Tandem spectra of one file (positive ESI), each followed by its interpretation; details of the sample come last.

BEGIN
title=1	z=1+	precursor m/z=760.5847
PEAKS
pk 86.096 56 C5H12N+
pk 120.914 21
pk 184.073 999 C5H15NO4P+
pk 322.113 21
pk 655.107 21
END
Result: Level 3: PC 34:1 | C42H82NO8P | [M+H]+. Observed at 1.5 min. Energy setting: 30.

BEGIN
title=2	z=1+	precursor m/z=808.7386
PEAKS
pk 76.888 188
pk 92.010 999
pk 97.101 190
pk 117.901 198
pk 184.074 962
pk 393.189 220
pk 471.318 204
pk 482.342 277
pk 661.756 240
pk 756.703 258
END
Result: No annotation. Observed at 1.1 min. Energy setting: 30.

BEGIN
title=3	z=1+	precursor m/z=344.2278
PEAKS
pk 89.059 999 C4H9O2+
pk 92.007 65
pk 92.011 73
pk 118.153 49
pk 133.086 654 C6H13O3+
pk 167.882 54
pk 177.112 136 C8H17O4+
pk 327.200 217 C14H31O8+ (loss of NH3)
END
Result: [M+NH4]+ of C14H30O8: heptaethylene glycol, OCCOCCOCCOCCOCCOCCOCCO. Observed at 2.4 min. Energy setting: 30.
Possible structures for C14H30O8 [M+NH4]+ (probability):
heptaethylene glycol, OCCOCCOCCOCCOCCOCCOCCO, p=95%
something else, p=5%

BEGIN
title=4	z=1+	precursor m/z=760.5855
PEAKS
pk 86.096 56 C5H12N+
pk 124.999 27
pk 184.073 999 C5H15NO4P+
END
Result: phosphatidylcholine; PC 34:1; C42H82NO8P; [M+H]+. Observed at 1.2 min. Energy setting: 30.

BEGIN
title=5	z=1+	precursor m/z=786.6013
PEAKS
pk 92.012 417
pk 98.004 156
pk 100.009 154
pk 184.073 999 C5H15NO4P+
pk 324.210 198
pk 379.999 187
pk 535.161 169
pk 552.501 175
END
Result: Lipid: PC 36:2 (C44H84NO8P, [M+H]+). Sum composition; the individual chains are not resolved. Observed at 1.2 min. Energy setting: 30.

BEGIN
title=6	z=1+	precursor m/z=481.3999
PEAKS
pk 58.065 725 C3H8N+
pk 59.040 55
pk 84.081 54 C5H10N+ tetrahydropyridinium (piperidine type)
pk 89.059 52
pk 103.075 64
pk 123.117 157 C9H15+
pk 140.143 664 C9H18N+
pk 222.820 58
pk 342.264 111 C19H36NO4+
pk 481.399 999 C28H53N2O4+ (precursor)
END
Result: [M+H]+ of Bis(2,2,6,6-tetramethyl-4-piperidyl)sebacate (C28H52N2O4); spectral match. C(CCCCCCC(=O)OC1CC(C)(C)NC(C)(C)C1)CC(=O)OC1CC(C)(C)NC(C)(C)C1. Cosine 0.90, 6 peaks. Observed at 2.5 min. Energy setting: 30.

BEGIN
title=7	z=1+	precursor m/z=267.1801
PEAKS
pk 59.049 633 C3H7O+
pk 62.002 44
pk 87.044 57 C4H7O2+
pk 89.059 999 C4H9O2+
pk 92.010 62
pk 103.075 226 C5H11O2+
pk 103.960 54
pk 121.101 61 C9H13+
pk 133.085 221 C6H13O3+
pk 143.899 51
pk 147.102 90 C7H15O3+
pk 160.921 53
END
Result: Ion C12H27O6+, likely [M+H]+ of C12H26O6; structure open. Observed at 2.5 min. Energy setting: 30.
Possible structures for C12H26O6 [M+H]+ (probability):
CC(O)COCCOCCOCCOCC(C)O, p=8%
CC(CO)OCCOCCOCCOC(C)CO, p=5%
OCCCOCCOCCOCCOCCCO, p=5%
CC(CO)OCC(C)OCCOCCOCCO (in silico), p=4%
CC(O)COC(C)COCCOCCOCCO (in silico), p=3%
something else, p=75%

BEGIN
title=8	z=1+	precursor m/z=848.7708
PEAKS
pk 69.070 136 C5H9+
pk 81.070 178 C6H9+
pk 83.085 196 C6H11+
pk 92.007 139
pk 92.012 201
pk 95.086 310 C7H11+
pk 97.101 154 C7H13+
pk 109.101 177 C8H13+
pk 180.981 125
pk 237.220 135 C16H29O+
pk 344.025 148
pk 355.261 155
pk 461.505 130
pk 549.486 999 C35H65O4+
pk 575.504 912 C37H67O4+
pk 577.518 903 C37H69O4+
pk 738.798 130
END
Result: Level 3: TG 50:2 | C53H98O6 | [M+NH4]+. Only the total of carbons and double bonds is known. Observed at 1.2 min. Energy setting: 30.

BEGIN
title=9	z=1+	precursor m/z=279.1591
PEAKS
pk 57.070 49 C4H9+
pk 71.085 43 C5H11+
pk 80.948 45
pk 149.023 999 C8H5O3+
pk 167.034 40 C8H7O4+
pk 223.074 31
END
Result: Composition C16H23O4+; not identified further. Likely class: Benzene and substituted derivatives. Observed at 1.3 min. Energy setting: 30.

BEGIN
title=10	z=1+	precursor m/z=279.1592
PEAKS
pk 57.070 52 C4H9+
pk 71.085 27
pk 80.948 70
pk 149.023 999 C8H5O3+
pk 161.142 20
pk 167.034 43 C8H7O4+
pk 223.075 25
END
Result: Composition C16H23O4+; not identified further. Observed at 1.8 min. Energy setting: 30.

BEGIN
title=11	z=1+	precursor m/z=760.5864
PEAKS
pk 78.095 99
pk 88.934 107
pk 92.009 167
pk 184.073 999 C5H15NO4P+
pk 210.783 116
pk 339.398 135 C24H51+
pk 713.618 149
END
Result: Fragments are those of a phosphatidylcholine. Mass fits PC 34:1, C42H82NO8P, as [M+H]+. Observed at 1.7 min. Energy setting: 30.

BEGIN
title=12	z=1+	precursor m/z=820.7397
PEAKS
pk 57.070 63 C4H9+
pk 61.054 43
pk 67.054 55 C5H7+
pk 69.070 99 C5H9+
pk 71.085 75 C5H11+
pk 81.070 173 C6H9+
pk 83.085 110 C6H11+
pk 85.101 53 C6H13+
pk 92.009 145
pk 95.085 188 C7H11+
pk 97.101 113 C7H13+
pk 109.101 95 C8H13+
pk 121.045 50
pk 121.101 83 C9H13+
pk 123.117 64 C9H15+
pk 135.117 92 C10H15+
pk 149.133 58 C11H17+
pk 163.013 42
pk 184.073 134
pk 237.222 98 C16H29O+
pk 239.236 54 C16H31O+
pk 326.130 45
pk 547.470 606 C35H63O4+
pk 549.485 999 C35H65O4+
pk 563.085 48
pk 575.500 79
pk 577.515 53
pk 636.813 55
END
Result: Level 3: TG 48:2 | C51H94O6 | [M+NH4]+. Observed at 1.3 min. Energy setting: 30.

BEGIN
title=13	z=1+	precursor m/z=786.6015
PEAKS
pk 83.112 99
pk 111.019 102
pk 184.073 999 C5H15NO4P+
pk 206.896 105
END
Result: Composition C44H85NO8P+; not identified further. Likely class: Glycerophospholipids. Observed at 1.3 min. Energy setting: 30.

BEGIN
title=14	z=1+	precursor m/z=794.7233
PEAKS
pk 57.070 235 C4H9+
pk 69.070 266 C5H9+
pk 71.085 386 C5H11+
pk 83.085 200 C6H11+
pk 85.101 168 C6H13+
pk 92.006 268
pk 92.012 481
pk 95.086 503 C7H11+
pk 103.070 154
pk 109.101 308 C8H13+
pk 109.997 162
pk 184.073 210 C9H12O4+•
pk 237.221 261 C16H29O+
pk 444.904 183
pk 521.456 999 C33H61O4+
pk 523.469 877
pk 533.929 178
pk 549.480 557
pk 776.820 215
END
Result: Ion C49H96NO6+, likely [M+NH4]+ of C49H92O6; structure open. Observed at 1.2 min. Energy setting: 30.

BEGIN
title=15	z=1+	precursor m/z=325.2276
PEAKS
pk 59.049 56 C3H7O+
pk 78.987 52
pk 84.081 98 C5H10N+
pk 86.096 999 C5H12N+
pk 89.059 65
pk 91.054 741 C7H7+
pk 95.085 47 C7H11+
pk 127.965 56
pk 187.064 58
pk 233.164 488 C14H21N2O+ (loss of C7H8)
pk 325.226 367 C21H29N2O+ (precursor)
END
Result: Composition C21H29N2O+; not identified further. Observed at 2.4 min. Energy setting: 30.

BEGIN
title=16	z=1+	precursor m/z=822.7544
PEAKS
pk 57.070 744 C4H9+
pk 67.054 326 C5H7+
pk 69.070 579 C5H9+
pk 71.085 703 C5H11+
pk 79.054 76 C6H7+
pk 81.070 779 C6H9+
pk 83.085 707 C6H11+
pk 85.101 626 C6H13+
pk 92.007 168
pk 92.013 98
pk 93.070 184 C7H9+
pk 95.085 999 C7H11+
pk 97.101 489 C7H13+
pk 109.101 492 C8H13+
pk 111.081 92 C7H11O+
pk 111.116 106 C8H15+
pk 121.100 338 C9H13+
pk 123.117 326 C9H15+
pk 135.117 179 C10H15+
pk 137.133 243 C10H17+
pk 149.133 106 C11H17+
pk 171.941 57
pk 237.220 89 C16H29O+
pk 239.235 108
pk 294.735 67
pk 549.486 837 C35H65O4+
pk 551.501 334 C35H67O4+
pk 781.221 69
END
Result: triacylglycerol; TG 48:1; C51H96O6; [M+NH4]+. Observed at 1.2 min. Energy setting: 30.

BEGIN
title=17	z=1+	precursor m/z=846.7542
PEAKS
pk 62.906 195
pk 92.010 280
pk 95.085 346 C7H11+
pk 97.101 472 C7H13+
pk 102.989 238
pk 104.073 227
pk 547.468 794
pk 575.501 999 C37H67O4+
END
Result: Composition C53H100NO6+; not identified further. Observed at 1.1 min. Energy setting: 30.

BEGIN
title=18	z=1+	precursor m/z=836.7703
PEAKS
pk 71.085 277 C5H11+
pk 76.001 261
pk 81.070 456 C6H9+
pk 92.010 999
pk 95.086 579 C7H11+
pk 100.070 257
pk 121.102 272 C9H13+
pk 185.135 247
pk 213.047 273
pk 246.876 305
pk 426.402 272
pk 549.485 804 C35H65O4+
pk 563.506 759
pk 565.516 916 C36H69O4+
pk 643.713 272
pk 688.090 315
END
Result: [M+NH4]+ of TG 49:1, C52H98O6 (rule-based lipid annotation). Observed at 1.2 min. Energy setting: 30.

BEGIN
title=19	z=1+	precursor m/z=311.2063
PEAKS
pk 59.049 257 C3H7O+
pk 85.988 73
pk 89.059 999 C4H9O2+
pk 92.009 112
pk 103.075 230 C5H11O2+
pk 133.086 308 C6H13O3+
pk 138.171 72
pk 175.034 93
END
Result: Ion C14H31O7+, likely [M+H]+ of C14H30O7; structure open. Observed at 2.5 min. Energy setting: 30.
Possible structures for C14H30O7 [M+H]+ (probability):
CC(O)COC(C)COCCOCCOCCOCCO (in silico), p=8%
CC(CO)OCC(C)OCCOCCOCCOCCO (in silico), p=7%
CC(O)COCCOCCOCCOCCOCC(C)O (in silico), p=3%
something else, p=82%

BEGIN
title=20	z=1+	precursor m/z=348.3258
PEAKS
pk 58.065 83 C3H8N+
pk 91.054 315 C7H7+
pk 92.010 38
pk 143.890 32
pk 221.877 34
pk 256.263 197 C16H34NO+ (loss of C7H8)
pk 348.325 999 C23H42NO+ (precursor)
END
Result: Composition C23H42NO+; not identified further. Observed at 2.5 min. Energy setting: 30.

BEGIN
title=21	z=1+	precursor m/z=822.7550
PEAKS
pk 57.070 642 C4H9+
pk 70.075 380
pk 71.085 771 C5H11+
pk 81.070 858 C6H9+
pk 83.085 808 C6H11+
pk 91.908 441
pk 95.085 999 C7H11+
pk 114.991 381
pk 164.876 415
pk 194.935 416
pk 464.011 450
pk 549.485 631 C35H65O4+
pk 588.245 524
END
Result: Tentative composition C51H100NO6+. Observed at 1.4 min. Energy setting: 30.

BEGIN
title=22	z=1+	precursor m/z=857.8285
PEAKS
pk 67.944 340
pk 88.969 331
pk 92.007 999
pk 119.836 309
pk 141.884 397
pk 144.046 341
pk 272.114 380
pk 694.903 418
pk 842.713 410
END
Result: Unassigned. Observed at 1.1 min. Energy setting: 30.

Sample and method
Source: Mus musculus
Mass spectrometer: Thermo Q Exactive Orbitrap
This injection: time: 96 h; material: differentiated adipocytes (cultured cells); dose: 100 uM; treatment: odd-chain fatty acid mix (FA 15:0, FA 17:0); genotype: wild type; strain: 3T3-L1
Title: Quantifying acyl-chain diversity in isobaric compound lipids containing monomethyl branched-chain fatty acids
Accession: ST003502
